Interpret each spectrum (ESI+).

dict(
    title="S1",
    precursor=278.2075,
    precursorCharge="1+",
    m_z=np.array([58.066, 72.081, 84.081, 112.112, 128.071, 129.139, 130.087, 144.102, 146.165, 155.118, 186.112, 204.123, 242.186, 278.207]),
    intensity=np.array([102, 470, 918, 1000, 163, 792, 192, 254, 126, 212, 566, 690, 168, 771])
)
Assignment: Likely formula C12H27N3O4 ([M+H]+, ion C12H28N3O4+). Estimated probability 0.93. Retention 18 s.
Assigned peaks: 278.207: C12H28N3O4+ precursor; 242.186: C12H24N3O2+ (loss of 2 H2O); 204.123: C9H18NO4+ (loss of C3H10N2); 186.112: C9H16NO3+ (loss of C3H12N2O); 146.165: C7H20N3+; 144.102: C7H14NO2+; 130.087: C6H12NO2+; 129.139: C7H17N2+; 128.071: C6H10NO2+; 112.112: C7H14N+; 84.081: C5H10N+; 72.081: C4H10N+; 58.066: C3H8N+

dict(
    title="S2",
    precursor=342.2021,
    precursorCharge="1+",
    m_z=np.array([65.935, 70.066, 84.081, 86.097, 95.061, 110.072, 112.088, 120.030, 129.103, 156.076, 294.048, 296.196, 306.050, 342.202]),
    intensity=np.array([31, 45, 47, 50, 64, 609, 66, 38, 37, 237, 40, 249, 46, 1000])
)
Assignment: Likely formula C16H27N3O5 ([M+H]+, ion C16H28N3O5+). Estimated probability 0.87. Retention 39 s.
Possible structures for C16H27N3O5 [M+H]+ (probability): O=C(CC(O)CCCCCCCO)NC(Cc1cnc[nH]1)C(=O)O (in silico): 0.16; other: 0.84
Assigned peaks: 342.202: C16H28N3O5+ precursor; 296.196: C15H26N3O3+ (loss of CH2O2); 156.076: C6H10N3O2+; 129.103: C6H13N2O+; 112.088: C5H10N3+; 110.072: C5H8N3+; 95.061: C5H7N2+; 86.097: C5H12N+; 84.081: C5H10N+; 70.066: C4H8N+

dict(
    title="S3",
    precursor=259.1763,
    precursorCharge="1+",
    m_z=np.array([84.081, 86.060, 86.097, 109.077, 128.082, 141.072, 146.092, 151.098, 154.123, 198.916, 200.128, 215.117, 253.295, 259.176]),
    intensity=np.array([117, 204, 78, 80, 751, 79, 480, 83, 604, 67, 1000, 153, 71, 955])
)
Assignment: Likely formula C11H22N4O3 ([M+H]+, ion C11H23N4O3+). Class: Carboxylic acids and derivatives. Estimated probability 0.95. Retention 96 s.
Assigned peaks: 259.176: C11H23N4O3+ precursor; 200.128: C10H18NO3+ (loss of CH5N3); 154.123: C9H16NO+; 146.092: C5H12N3O2+; 128.082: C5H10N3O+; 109.077: C6H9N2+; 86.097: C5H12N+; 86.060: C4H8NO+; 84.081: C5H10N+

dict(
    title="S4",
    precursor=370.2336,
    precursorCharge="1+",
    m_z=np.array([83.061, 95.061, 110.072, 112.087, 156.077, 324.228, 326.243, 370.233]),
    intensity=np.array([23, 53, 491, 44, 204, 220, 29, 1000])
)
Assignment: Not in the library, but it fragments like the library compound (CCCCCCCCCCCC(=O)NC(Cc1c[nH]cn1)C(=O)O) offset by +31.9898 = +O2. That gives C18H31N3O5 ([M+H]+). Likely change: two more oxygens. Treat the relationship as a lead only. Retention 153 s.
Assigned peaks: 370.233: C18H32N3O5+ precursor; 324.228: C17H30N3O3+ (loss of CH2O2); 156.077: C6H10N3O2+; 112.087: C5H10N3+; 110.072: C5H8N3+; 95.061: C5H7N2+; 83.061: C4H7N2+

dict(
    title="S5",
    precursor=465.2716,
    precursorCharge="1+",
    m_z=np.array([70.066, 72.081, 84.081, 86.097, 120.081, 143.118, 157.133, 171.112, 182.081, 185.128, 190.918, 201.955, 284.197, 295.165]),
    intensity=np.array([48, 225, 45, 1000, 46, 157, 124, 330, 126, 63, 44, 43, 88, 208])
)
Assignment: Likely formula C23H36N4O6 ([M+H]+, ion C23H37N4O6+). Estimated probability 0.97. Retention 165 s.
Assigned peaks: 295.165: C15H23N2O4+; 284.197: C14H26N3O3+; 185.128: C9H17N2O2+; 182.081: C9H12NO3+; 171.112: C8H15N2O2+; 157.133: C8H17N2O+; 143.118: C7H15N2O+; 120.081: C8H10N+; 86.097: C5H12N+; 84.081: C5H10N+; 72.081: C4H10N+; 70.066: C4H8N+

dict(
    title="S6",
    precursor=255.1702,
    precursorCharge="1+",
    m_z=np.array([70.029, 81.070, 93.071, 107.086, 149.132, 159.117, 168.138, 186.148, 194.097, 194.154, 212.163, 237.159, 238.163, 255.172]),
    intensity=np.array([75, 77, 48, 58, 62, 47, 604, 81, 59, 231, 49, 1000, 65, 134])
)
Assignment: The ion is C13H23N2O3+. Estimated probability 0.98. Retention 207 s.
Assigned peaks: 255.172: C13H23N2O3+ precursor; 237.159: C13H21N2O2+ (loss of H2O); 194.154: C12H20NO+ (loss of CH3NO2); 186.148: C10H20NO2+ (loss of C3H3NO); 168.138: C10H18NO+ (loss of C3H5NO2); 159.117: C12H15+ (loss of CH8N2O3); 149.132: C11H17+; 107.086: C8H11+; 93.071: C7H9+; 81.070: C6H9+; 70.029: C3H4NO+

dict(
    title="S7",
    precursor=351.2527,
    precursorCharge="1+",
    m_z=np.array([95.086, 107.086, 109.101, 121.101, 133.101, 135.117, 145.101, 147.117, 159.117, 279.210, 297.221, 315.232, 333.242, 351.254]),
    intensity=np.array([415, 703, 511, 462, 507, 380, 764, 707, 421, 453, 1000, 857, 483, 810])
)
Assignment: Level 3: related to the [M+H-H2O]+ ion of 5beta-Bufol, CC(CCCC(C)(O)CO)C1CCC2C3C(O)CC4CC(O)CCC4(C)C3CC(O)C12C, with -C6H12 (-84.0939 Da). That gives C21H35O4+. The formula is firmer than the structure. Retention 209 s.
Assigned peaks: 351.254: C21H35O4+ precursor; 333.242: C21H33O3+ (loss of H2O); 315.232: C21H31O2+ (loss of 2 H2O); 297.221: C21H29O+ (loss of 3 H2O); 279.210: C21H27+ (loss of H8O4); 159.117: C12H15+; 147.117: C11H15+; 145.101: C11H13+; 135.117: C10H15+; 133.101: C10H13+; 121.101: C9H13+; 109.101: C8H13+; 107.086: C8H11+; 95.086: C7H11+

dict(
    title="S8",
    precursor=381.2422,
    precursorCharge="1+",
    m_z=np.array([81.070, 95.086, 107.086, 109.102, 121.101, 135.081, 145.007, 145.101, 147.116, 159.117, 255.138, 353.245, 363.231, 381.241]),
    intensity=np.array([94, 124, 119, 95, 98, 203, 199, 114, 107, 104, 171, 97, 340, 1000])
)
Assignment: The ion is C25H33O3+. Estimated probability 0.99. Retention 252 s.
Assigned peaks: 381.241: C25H33O3+ precursor; 363.231: C25H31O2+ (loss of H2O); 255.138: C17H19O2+; 159.117: C12H15+; 147.116: C11H15+; 145.101: C11H13+; 135.081: C9H11O+; 121.101: C9H13+; 109.102: C8H13+; 107.086: C8H11+; 95.086: C7H11+; 81.070: C6H9+

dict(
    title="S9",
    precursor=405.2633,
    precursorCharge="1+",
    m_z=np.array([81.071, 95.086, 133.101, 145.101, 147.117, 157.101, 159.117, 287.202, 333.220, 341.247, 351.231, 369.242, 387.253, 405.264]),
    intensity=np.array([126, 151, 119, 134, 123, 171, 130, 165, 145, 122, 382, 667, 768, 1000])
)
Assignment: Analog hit: a known compound | CC(CCC(=O)O)C1CCC2C3C(=O)CC4CC(=O)CCC4(C)C3CCC12C | [M+H]+ | delta +15.9949 | +O. So [M+H]+ of C24H36O5. The link is tentative. Retention 264 s.
Assigned peaks: 405.264: C24H37O5+ precursor; 387.253: C24H35O4+ (loss of H2O); 369.242: C24H33O3+ (loss of 2 H2O); 351.231: C24H31O2+ (loss of 3 H2O); 159.117: C12H15+; 157.101: C12H13+; 147.117: C11H15+; 145.101: C11H13+; 133.101: C10H13+; 95.086: C7H11+; 81.071: C6H9+

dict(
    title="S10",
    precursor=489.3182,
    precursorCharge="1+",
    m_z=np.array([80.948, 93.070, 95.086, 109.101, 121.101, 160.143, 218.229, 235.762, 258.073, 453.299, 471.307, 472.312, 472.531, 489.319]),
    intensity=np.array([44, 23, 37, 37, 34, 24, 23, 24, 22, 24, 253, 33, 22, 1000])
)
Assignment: The ion is C27H46NaO6+. Estimated probability 0.92. Retention 264 s.
Assigned peaks: 489.319: C27H46NaO6+ precursor; 471.307: C27H44NaO5+ (loss of H2O); 121.101: C9H13+; 109.101: C8H13+; 95.086: C7H11+; 93.070: C7H9+

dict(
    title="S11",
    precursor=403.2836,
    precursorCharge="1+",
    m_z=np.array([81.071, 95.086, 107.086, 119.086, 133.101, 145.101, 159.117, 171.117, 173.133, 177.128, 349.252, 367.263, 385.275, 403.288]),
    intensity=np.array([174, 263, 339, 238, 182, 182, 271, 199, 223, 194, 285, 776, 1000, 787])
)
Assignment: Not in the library, but it fragments like a known compound (CC(CCC(=O)O)C1CCC2C3C(=O)CC4CC(=O)CCC4(C)C3CCC12C) offset by +14.0157 = +CH2. Likely C25H38O4, observed as [M+H]+. The formula is firmer than the structure. Retention 274 s.
Assigned peaks: 403.288: C25H39O4+ precursor; 385.275: C25H37O3+ (loss of H2O); 367.263: C25H35O2+ (loss of 2 H2O); 349.252: C25H33O+ (loss of 3 H2O); 177.128: C12H17O+; 173.133: C13H17+; 171.117: C13H15+; 159.117: C12H15+; 145.101: C11H13+; 133.101: C10H13+; 119.086: C9H11+; 107.086: C8H11+; 95.086: C7H11+; 81.071: C6H9+

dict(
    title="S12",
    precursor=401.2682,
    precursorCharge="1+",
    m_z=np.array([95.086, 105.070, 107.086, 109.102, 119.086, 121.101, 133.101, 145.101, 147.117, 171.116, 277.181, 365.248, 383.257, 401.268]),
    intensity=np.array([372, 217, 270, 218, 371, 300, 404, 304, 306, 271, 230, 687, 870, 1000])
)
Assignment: Level 3: related to the [M+H-H2O]+ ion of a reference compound, CC(CCC(=O)O)C1CCC2C3C(=O)CC4CC(=O)CCC4(C)C3CCC12C, with +CH2O (+30.0106 Da). Ion formula C25H37O4+. The link is tentative. Retention 278 s.
Assigned peaks: 401.268: C25H37O4+ precursor; 383.257: C25H35O3+ (loss of H2O); 365.248: C25H33O2+ (loss of 2 H2O); 171.116: C13H15+; 147.117: C11H15+; 145.101: C11H13+; 133.101: C10H13+; 121.101: C9H13+; 119.086: C9H11+; 109.102: C8H13+; 107.086: C8H11+; 105.070: C8H9+

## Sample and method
Sample origin: Rattus norvegicus
Mass spectrometer: Q Exactive
Preparation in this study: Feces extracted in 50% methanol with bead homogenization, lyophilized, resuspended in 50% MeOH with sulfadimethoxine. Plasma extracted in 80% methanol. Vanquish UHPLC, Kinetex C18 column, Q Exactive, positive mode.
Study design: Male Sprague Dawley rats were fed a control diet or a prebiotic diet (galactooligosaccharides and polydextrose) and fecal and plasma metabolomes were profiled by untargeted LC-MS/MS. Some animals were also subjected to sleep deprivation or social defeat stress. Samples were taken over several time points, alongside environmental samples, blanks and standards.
Sample: time: time point 4; latitude and longitude as deposited: 42.06 N, 87.67 W; sleep: sleep deprivation; material: feces; extract: methanol-water methanol-water (1:1); treatment: control diet; method: C18 reverse phase, positive mode, Q Exactive; strain: Sprague Dawley
Dataset: ONR Primary - Stool and Plasma
Repository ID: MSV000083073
